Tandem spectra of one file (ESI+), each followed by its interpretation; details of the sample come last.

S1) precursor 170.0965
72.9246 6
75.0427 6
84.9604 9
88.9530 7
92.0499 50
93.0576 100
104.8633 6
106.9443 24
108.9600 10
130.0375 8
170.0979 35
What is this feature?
Composition C12H12N+; not identified further. Confidence 1.00. tR 600 s.
Assigned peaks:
- 92.0499 = C6H6N+ (C6H6 lost)
- 93.0576 = C6H7N+•
- 170.0979 = precursor

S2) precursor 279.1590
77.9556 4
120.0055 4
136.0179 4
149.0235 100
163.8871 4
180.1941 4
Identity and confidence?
Ion C16H23O4+, likely [M+H]+ of C16H22O4; structure open. Confidence 0.96. tR 129 s.
Assigned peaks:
- 149.0235 = C8H5O3+ (C8H18O lost)
Ranked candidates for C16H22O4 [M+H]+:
- Dibutyl phthalate, CCCCOC(=O)c1ccccc1C(=O)OCCCC 0.35
- Diisobutyl phthalate, CC(C)COC(=O)c1ccccc1C(=O)OCC(C)C 0.08
- Octyl hydrogen phthalate, CCCCCCCCOC(=O)c1ccccc1C(=O)O 0.06
- MEHP, CCCCC(CC)COC(=O)c1ccccc1C(=O)O 0.05
- something else 0.46

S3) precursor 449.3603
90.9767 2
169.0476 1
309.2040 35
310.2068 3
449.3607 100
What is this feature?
Ion C26H50NaO4+, likely [M+Na]+ of C26H50O4; structure open. Confidence 0.99. tR 636 s.
Assigned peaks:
- 309.2040 = C16H30NaO4+ (C10H20 lost)
- 449.3607 = precursor
Ranked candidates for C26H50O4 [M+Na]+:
- bis(8-methylnonyl) hexanedioate, CC(C)CCCCCCCOC(=O)CCCCC(=O)OCCCCCCCC(C)C 0.24
- bis(2-propylheptyl) hexanedioate, CCCCCC(CCC)COC(=O)CCCCC(=O)OCC(CCC)CCCCC 0.13
- bis(2-ethyloctyl) hexanedioate, CCCCCCC(CC)COC(=O)CCCCC(=O)OCC(CC)CCCCCC 0.05
- bis(5-methyl-2-propan-2-ylhexyl) hexanedioate, CC(C)CCC(COC(=O)CCCCC(=O)OCC(CCC(C)C)C(C)C)C(C)C 0.04
- something else 0.54

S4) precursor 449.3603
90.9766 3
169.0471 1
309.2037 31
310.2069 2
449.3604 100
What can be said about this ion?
Ion C26H50NaO4+, likely [M+Na]+ of C26H50O4; structure open. Confidence 0.99. tR 632 s.
Assigned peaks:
- 309.2037 = C16H30NaO4+ (C10H20 lost)
- 449.3604 = precursor
Ranked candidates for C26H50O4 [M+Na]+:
- bis(8-methylnonyl) hexanedioate, CC(C)CCCCCCCOC(=O)CCCCC(=O)OCCCCCCCC(C)C 0.24
- bis(2-propylheptyl) hexanedioate, CCCCCC(CCC)COC(=O)CCCCC(=O)OCC(CCC)CCCCC 0.13
- bis(2-ethyloctyl) hexanedioate, CCCCCCC(CC)COC(=O)CCCCC(=O)OCC(CC)CCCCCC 0.05
- bis(5-methyl-2-propan-2-ylhexyl) hexanedioate, CC(C)CCC(COC(=O)CCCCC(=O)OCC(CCC(C)C)C(C)C)C(C)C 0.04
- something else 0.54

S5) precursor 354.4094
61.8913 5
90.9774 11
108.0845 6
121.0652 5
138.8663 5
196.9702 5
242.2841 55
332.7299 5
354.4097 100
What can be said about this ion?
Composition C24H52N+; not identified further. Class: Organonitrogen compounds. Confidence 1.00. tR 641 s.
Assigned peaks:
- 242.2841 = C16H36N+ (C8H16 lost)
- 354.4097 = precursor

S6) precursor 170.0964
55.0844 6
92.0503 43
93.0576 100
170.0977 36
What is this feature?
Composition C12H12N+; not identified further. Confidence 1.00. tR 456 s.
Assigned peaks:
- 92.0503 = C6H6N+ (C6H6 lost)
- 93.0576 = C6H7N+•
- 170.0977 = precursor

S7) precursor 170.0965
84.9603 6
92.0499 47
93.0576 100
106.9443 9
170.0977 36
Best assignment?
Composition C12H12N+; not identified further. Class: Benzene and substituted derivatives. Confidence 1.00. tR 566 s.
Assigned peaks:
- 92.0499 = C6H6N+ (C6H6 lost)
- 93.0576 = C6H7N+•
- 170.0977 = precursor

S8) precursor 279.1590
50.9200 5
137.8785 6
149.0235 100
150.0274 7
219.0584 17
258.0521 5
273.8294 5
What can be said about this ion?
Ion C16H23O4+, likely [M+H]+ of C16H22O4; structure open. Confidence 0.97. tR 75 s.
Assigned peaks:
- 149.0235 = C8H5O3+ (C8H18O lost)
Ranked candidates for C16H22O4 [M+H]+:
- Dibutyl phthalate, CCCCOC(=O)c1ccccc1C(=O)OCCCC 0.30
- Diisobutyl phthalate, CC(C)COC(=O)c1ccccc1C(=O)OCC(C)C 0.08
- Octyl hydrogen phthalate, CCCCCCCCOC(=O)c1ccccc1C(=O)O 0.05
- something else 0.57

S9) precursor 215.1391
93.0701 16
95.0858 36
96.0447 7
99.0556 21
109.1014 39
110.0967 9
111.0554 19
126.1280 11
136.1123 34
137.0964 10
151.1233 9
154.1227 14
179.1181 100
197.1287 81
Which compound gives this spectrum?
Composition C10H19N2O3+; not identified further. Confidence 1.00. tR 464 s.
Assigned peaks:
- 93.0701 = C7H9+ (C3H10N2O3 lost)
- 95.0858 = C7H11+ (C3H8N2O3 lost)
- 96.0447 = C5H6NO+ (C5H13NO2 lost)
- 99.0556 = C4H7N2O+ (C6H12O2 lost)
- 109.1014 = C8H13+ (C2H6N2O3 lost)
- 110.0967 = C7H12N+ (C3H7NO3 lost)
- 111.0554 = C5H7N2O+ (C5H12O2 lost)
- 126.1280 = C8H16N+ (C2H3NO3 lost)
- 136.1123 = C9H14N+ (CH5NO3 lost)
- 137.0964 = C9H13O+ (CH6N2O2 lost)
- 151.1233 = C9H15N2+ (CH2O2 + H2O lost)
- 154.1227 = C9H16NO+ (CH3NO2 lost)
- 179.1181 = C10H15N2O+ (2 H2O lost)
- 197.1287 = C10H17N2O2+ (H2O lost)

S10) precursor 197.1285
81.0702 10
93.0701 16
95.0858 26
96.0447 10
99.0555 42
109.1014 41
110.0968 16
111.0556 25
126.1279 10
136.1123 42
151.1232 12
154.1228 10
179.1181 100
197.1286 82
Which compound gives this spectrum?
Composition C10H17N2O2+; not identified further. Confidence 1.00. Possibly an in-source product of S9. tR 461 s.
Assigned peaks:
- 81.0702 = C6H9+ (C4H8N2O2 lost)
- 93.0701 = C7H9+ (C3H8N2O2 lost)
- 95.0858 = C7H11+ (C3H6N2O2 lost)
- 96.0447 = C5H6NO+ (C5H11NO lost)
- 99.0555 = C4H7N2O+ (C6H10O lost)
- 109.1014 = C8H13+ (C2H4N2O2 lost)
- 110.0968 = C7H12N+ (C3H5NO2 lost)
- 111.0556 = C5H7N2O+ (C5H10O lost)
- 126.1279 = C8H16N+ (C2HNO2 lost)
- 136.1123 = C9H14N+ (CH3NO2 lost)
- 151.1232 = C9H15N2+ (CH2O2 lost)
- 154.1228 = C9H16NO+ (HNCO lost)
- 179.1181 = C10H15N2O+ (H2O lost)
- 197.1286 = precursor

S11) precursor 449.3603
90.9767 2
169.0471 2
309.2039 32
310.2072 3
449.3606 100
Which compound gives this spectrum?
Ion C26H50NaO4+, likely [M+Na]+ of C26H50O4; structure open. Confidence 0.99. tR 643 s.
Assigned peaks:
- 169.0471 = C6H10NaO4+
- 309.2039 = C16H30NaO4+ (C10H20 lost)
- 449.3606 = precursor
Ranked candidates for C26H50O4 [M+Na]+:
- bis(8-methylnonyl) hexanedioate, CC(C)CCCCCCCOC(=O)CCCCC(=O)OCCCCCCCC(C)C 0.24
- bis(2-propylheptyl) hexanedioate, CCCCCC(CCC)COC(=O)CCCCC(=O)OCC(CCC)CCCCC 0.13
- bis(2-ethyloctyl) hexanedioate, CCCCCCC(CC)COC(=O)CCCCC(=O)OCC(CC)CCCCCC 0.05
- bis(5-methyl-2-propan-2-ylhexyl) hexanedioate, CC(C)CCC(COC(=O)CCCCC(=O)OCC(CCC(C)C)C(C)C)C(C)C 0.04
- something else 0.54

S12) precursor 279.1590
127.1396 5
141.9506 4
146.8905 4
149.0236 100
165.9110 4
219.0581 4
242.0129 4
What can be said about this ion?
Ion C16H23O4+, likely [M+H]+ of C16H22O4; structure open. Confidence 0.96. tR 91 s.
Assigned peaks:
- 149.0236 = C8H5O3+ (C8H18O lost)
Ranked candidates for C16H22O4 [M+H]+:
- Dibutyl phthalate, CCCCOC(=O)c1ccccc1C(=O)OCCCC 0.33
- Diisobutyl phthalate, CC(C)COC(=O)c1ccccc1C(=O)OCC(C)C 0.06
- Octyl hydrogen phthalate, CCCCCCCCOC(=O)c1ccccc1C(=O)O 0.05
- something else 0.56

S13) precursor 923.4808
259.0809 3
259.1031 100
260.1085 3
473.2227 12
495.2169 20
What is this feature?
Unassigned. tR 459 s.

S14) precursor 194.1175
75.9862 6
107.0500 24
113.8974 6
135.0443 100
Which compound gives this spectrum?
Composition C11H16NO2+; not identified further. Confidence 0.99. tR 261 s.
Assigned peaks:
- 107.0500 = C7H7O+ (C4H9NO lost)
- 135.0443 = C8H7O2+ (C3H9N lost)

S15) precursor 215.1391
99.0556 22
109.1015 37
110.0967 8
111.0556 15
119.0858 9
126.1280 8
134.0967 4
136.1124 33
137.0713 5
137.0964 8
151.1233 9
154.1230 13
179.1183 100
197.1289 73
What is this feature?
Composition C10H19N2O3+; not identified further. Confidence 1.00. tR 461 s.
Assigned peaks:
- 99.0556 = C4H7N2O+ (C6H12O2 lost)
- 109.1015 = C8H13+ (C2H6N2O3 lost)
- 110.0967 = C7H12N+ (C3H7NO3 lost)
- 111.0556 = C5H7N2O+ (C5H12O2 lost)
- 119.0858 = C9H11+ (CH8N2O3 lost)
- 126.1280 = C8H16N+ (C2H3NO3 lost)
- 134.0967 = C9H12N+ (CH7NO3 lost)
- 136.1124 = C9H14N+ (CH5NO3 lost)
- 137.0713 = C7H9N2O+ (C3H10O2 lost)
- 137.0964 = C9H13O+ (CH6N2O2 lost)
- 151.1233 = C9H15N2+ (CH2O2 + H2O lost)
- 154.1230 = C9H16NO+ (CH3NO2 lost)
- 179.1183 = C10H15N2O+ (2 H2O lost)
- 197.1289 = C10H17N2O2+ (H2O lost)

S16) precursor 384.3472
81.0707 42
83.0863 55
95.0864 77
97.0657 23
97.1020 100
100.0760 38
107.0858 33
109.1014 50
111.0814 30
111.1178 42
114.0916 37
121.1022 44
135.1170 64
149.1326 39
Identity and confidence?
Ion C23H46NO3+, likely [M+H]+ of C23H45NO3; structure open. Class: Fatty Acyls. Confidence 0.97. tR 650 s.
Assigned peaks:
- 81.0707 = C6H9+
- 83.0863 = C6H11+
- 95.0864 = C7H11+
- 97.0657 = C6H9O+
- 97.1020 = C7H13+
- 100.0760 = C5H10NO+
- 107.0858 = C8H11+
- 109.1014 = C8H13+
- 111.0814 = C7H11O+
- 111.1178 = C8H15+
- 114.0916 = C6H12NO+
- 121.1022 = C9H13+
- 135.1170 = C10H15+
- 149.1326 = C11H17+
Ranked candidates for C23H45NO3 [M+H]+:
- 23-amino-23-oxotricosanoic acid, NC(=O)CCCCCCCCCCCCCCCCCCCCCC(=O)O 0.13
- something else 0.87

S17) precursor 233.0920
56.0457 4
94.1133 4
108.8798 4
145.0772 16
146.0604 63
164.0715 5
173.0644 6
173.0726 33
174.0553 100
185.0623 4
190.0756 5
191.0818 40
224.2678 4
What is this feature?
Composition C12H13N2O3+; not identified further. Another ion of the same compound would help confirm this. Confidence 0.96. tR 367 s.
Assigned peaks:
- 146.0604 = C9H8NO+ (C3H5NO2 lost)
- 164.0715 = C9H10NO2+ (C3H3NO lost)
- 174.0553 = C10H8NO2+ (C2H5NO lost)
- 191.0818 = C10H11N2O2+ (C2H2O lost)

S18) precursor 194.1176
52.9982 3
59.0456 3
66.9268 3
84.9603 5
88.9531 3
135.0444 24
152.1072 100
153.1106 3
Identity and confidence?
Composition C11H16NO2+; not identified further. Confidence 0.99. tR 549 s.
Assigned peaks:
- 135.0444 = C8H7O2+ (C3H9N lost)
- 152.1072 = C9H14NO+ (C2H2O lost)

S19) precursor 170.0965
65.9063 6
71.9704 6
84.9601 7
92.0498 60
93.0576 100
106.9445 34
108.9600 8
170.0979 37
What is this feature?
Composition C12H12N+; not identified further. Confidence 1.00. tR 605 s.
Assigned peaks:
- 92.0498 = C6H6N+ (C6H6 lost)
- 93.0576 = C6H7N+•
- 170.0979 = precursor

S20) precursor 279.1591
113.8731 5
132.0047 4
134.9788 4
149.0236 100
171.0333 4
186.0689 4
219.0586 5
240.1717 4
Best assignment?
Ion C16H23O4+, likely [M+H]+ of C16H22O4; structure open. Confidence 0.96. tR 267 s.
Assigned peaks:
- 149.0236 = C8H5O3+ (C8H18O lost)
Ranked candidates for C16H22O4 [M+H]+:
- Diisobutyl phthalate, CC(C)COC(=O)c1ccccc1C(=O)OCC(C)C 0.30
- Dibutyl phthalate, CCCCOC(=O)c1ccccc1C(=O)OCCCC 0.07
- Octyl hydrogen phthalate, CCCCCCCCOC(=O)c1ccccc1C(=O)O 0.06
- something else 0.57

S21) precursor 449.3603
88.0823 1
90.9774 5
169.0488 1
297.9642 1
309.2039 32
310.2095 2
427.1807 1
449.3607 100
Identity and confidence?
Ion C26H50NaO4+, likely [M+Na]+ of C26H50O4; structure open. Confidence 0.99. tR 647 s.
Assigned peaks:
- 309.2039 = C16H30NaO4+ (C10H20 lost)
- 449.3607 = precursor
Ranked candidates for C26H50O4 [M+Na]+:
- bis(8-methylnonyl) hexanedioate, CC(C)CCCCCCCOC(=O)CCCCC(=O)OCCCCCCCC(C)C 0.24
- bis(2-propylheptyl) hexanedioate, CCCCCC(CCC)COC(=O)CCCCC(=O)OCC(CCC)CCCCC 0.13
- bis(2-ethyloctyl) hexanedioate, CCCCCCC(CC)COC(=O)CCCCC(=O)OCC(CC)CCCCCC 0.05
- bis(5-methyl-2-propan-2-ylhexyl) hexanedioate, CC(C)CCC(COC(=O)CCCCC(=O)OCC(CCC(C)C)C(C)C)C(C)C 0.04
- something else 0.54

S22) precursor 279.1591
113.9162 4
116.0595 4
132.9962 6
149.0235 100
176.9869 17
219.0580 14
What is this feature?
Ion C16H23O4+, likely [M+H]+ of C16H22O4; structure open. Class: Benzene and substituted derivatives. Confidence 0.96. tR 503 s.
Assigned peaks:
- 149.0235 = C8H5O3+ (C8H18O lost)
Ranked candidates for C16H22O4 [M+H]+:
- Diisobutyl phthalate, CC(C)COC(=O)c1ccccc1C(=O)OCC(C)C 0.30
- Dibutyl phthalate, CCCCOC(=O)c1ccccc1C(=O)OCCCC 0.07
- Octyl hydrogen phthalate, CCCCCCCCOC(=O)c1ccccc1C(=O)O 0.06
- MEHP, CCCCC(CC)COC(=O)c1ccccc1C(=O)O 0.05
- something else 0.52

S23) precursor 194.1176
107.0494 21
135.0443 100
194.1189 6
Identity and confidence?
Composition C11H16NO2+; not identified further. Confidence 0.99. tR 234 s.
Assigned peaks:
- 107.0494 = C7H7O+ (C4H9NO lost)
- 135.0443 = C8H7O2+ (C3H9N lost)
- 194.1189 = precursor

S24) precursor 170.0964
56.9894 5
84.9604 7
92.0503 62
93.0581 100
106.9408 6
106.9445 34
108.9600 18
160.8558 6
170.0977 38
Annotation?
Composition C12H12N+; not identified further. Class: Benzene and substituted derivatives. Confidence 1.00. tR 610 s.
Assigned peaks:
- 92.0503 = C6H6N+ (C6H6 lost)
- 93.0581 = C6H7N+•
- 170.0977 = precursor

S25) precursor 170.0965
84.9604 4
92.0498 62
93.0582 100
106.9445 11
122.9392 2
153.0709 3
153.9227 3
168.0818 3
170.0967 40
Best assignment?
Composition C12H12N+; not identified further. Class: Benzene and substituted derivatives. Confidence 1.00. tR 580 s.
Assigned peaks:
- 92.0498 = C6H6N+ (C6H6 lost)
- 93.0582 = C6H7N+•
- 170.0967 = precursor

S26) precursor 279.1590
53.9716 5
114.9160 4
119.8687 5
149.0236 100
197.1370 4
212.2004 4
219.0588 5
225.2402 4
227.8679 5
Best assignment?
Ion C16H23O4+, likely [M+H]+ of C16H22O4; structure open. Confidence 0.93. tR 138 s.
Assigned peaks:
- 149.0236 = C8H5O3+ (C8H18O lost)
Ranked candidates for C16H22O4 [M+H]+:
- Dibutyl phthalate, CCCCOC(=O)c1ccccc1C(=O)OCCCC 0.35
- Octyl hydrogen phthalate, CCCCCCCCOC(=O)c1ccccc1C(=O)O 0.06
- Diisobutyl phthalate, CC(C)COC(=O)c1ccccc1C(=O)OCC(C)C 0.06
- something else 0.53

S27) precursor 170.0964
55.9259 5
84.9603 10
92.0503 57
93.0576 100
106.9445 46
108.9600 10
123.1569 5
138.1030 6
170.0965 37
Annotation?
Composition C12H12N+; not identified further. Class: Benzene and substituted derivatives. Confidence 1.00. tR 625 s.
Assigned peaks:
- 92.0503 = C6H6N+ (C6H6 lost)
- 93.0576 = C6H7N+•
- 170.0965 = precursor

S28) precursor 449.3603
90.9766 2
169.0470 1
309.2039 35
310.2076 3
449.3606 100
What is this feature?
Ion C26H50NaO4+, likely [M+Na]+ of C26H50O4; structure open. Confidence 0.99. tR 640 s.
Assigned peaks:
- 169.0470 = C6H10NaO4+
- 309.2039 = C16H30NaO4+ (C10H20 lost)
- 449.3606 = precursor
Ranked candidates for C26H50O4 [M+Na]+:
- bis(8-methylnonyl) hexanedioate, CC(C)CCCCCCCOC(=O)CCCCC(=O)OCCCCCCCC(C)C 0.24
- bis(2-propylheptyl) hexanedioate, CCCCCC(CCC)COC(=O)CCCCC(=O)OCC(CCC)CCCCC 0.13
- bis(2-ethyloctyl) hexanedioate, CCCCCCC(CC)COC(=O)CCCCC(=O)OCC(CC)CCCCCC 0.05
- bis(5-methyl-2-propan-2-ylhexyl) hexanedioate, CC(C)CCC(COC(=O)CCCCC(=O)OCC(CCC(C)C)C(C)C)C(C)C 0.04
- something else 0.54

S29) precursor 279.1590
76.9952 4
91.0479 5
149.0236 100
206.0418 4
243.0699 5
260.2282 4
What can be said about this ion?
Ion C16H23O4+, likely [M+H]+ of C16H22O4; structure open. Confidence 0.96. tR 119 s.
Assigned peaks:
- 149.0236 = C8H5O3+ (C8H18O lost)
Ranked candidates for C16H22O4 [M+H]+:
- Diisobutyl phthalate, CC(C)COC(=O)c1ccccc1C(=O)OCC(C)C 0.30
- Dibutyl phthalate, CCCCOC(=O)c1ccccc1C(=O)OCCCC 0.07
- Octyl hydrogen phthalate, CCCCCCCCOC(=O)c1ccccc1C(=O)O 0.05
- something else 0.58

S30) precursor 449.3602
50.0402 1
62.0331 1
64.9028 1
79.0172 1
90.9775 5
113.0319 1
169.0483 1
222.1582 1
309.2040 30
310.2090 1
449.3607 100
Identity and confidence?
Ion C26H50NaO4+, likely [M+Na]+ of C26H50O4; structure open. Confidence 0.98. tR 629 s.
Assigned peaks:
- 309.2040 = C16H30NaO4+ (C10H20 lost)
- 449.3607 = precursor
Ranked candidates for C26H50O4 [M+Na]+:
- bis(8-methylnonyl) hexanedioate, CC(C)CCCCCCCOC(=O)CCCCC(=O)OCCCCCCCC(C)C 0.24
- bis(2-propylheptyl) hexanedioate, CCCCCC(CCC)COC(=O)CCCCC(=O)OCC(CCC)CCCCC 0.13
- bis(2-ethyloctyl) hexanedioate, CCCCCCC(CC)COC(=O)CCCCC(=O)OCC(CC)CCCCCC 0.05
- bis(5-methyl-2-propan-2-ylhexyl) hexanedioate, CC(C)CCC(COC(=O)CCCCC(=O)OCC(CCC(C)C)C(C)C)C(C)C 0.04
- something else 0.54

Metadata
Instrument: Thermo Fusion
Run details: material: metabolite standards; run type: standard
Dataset: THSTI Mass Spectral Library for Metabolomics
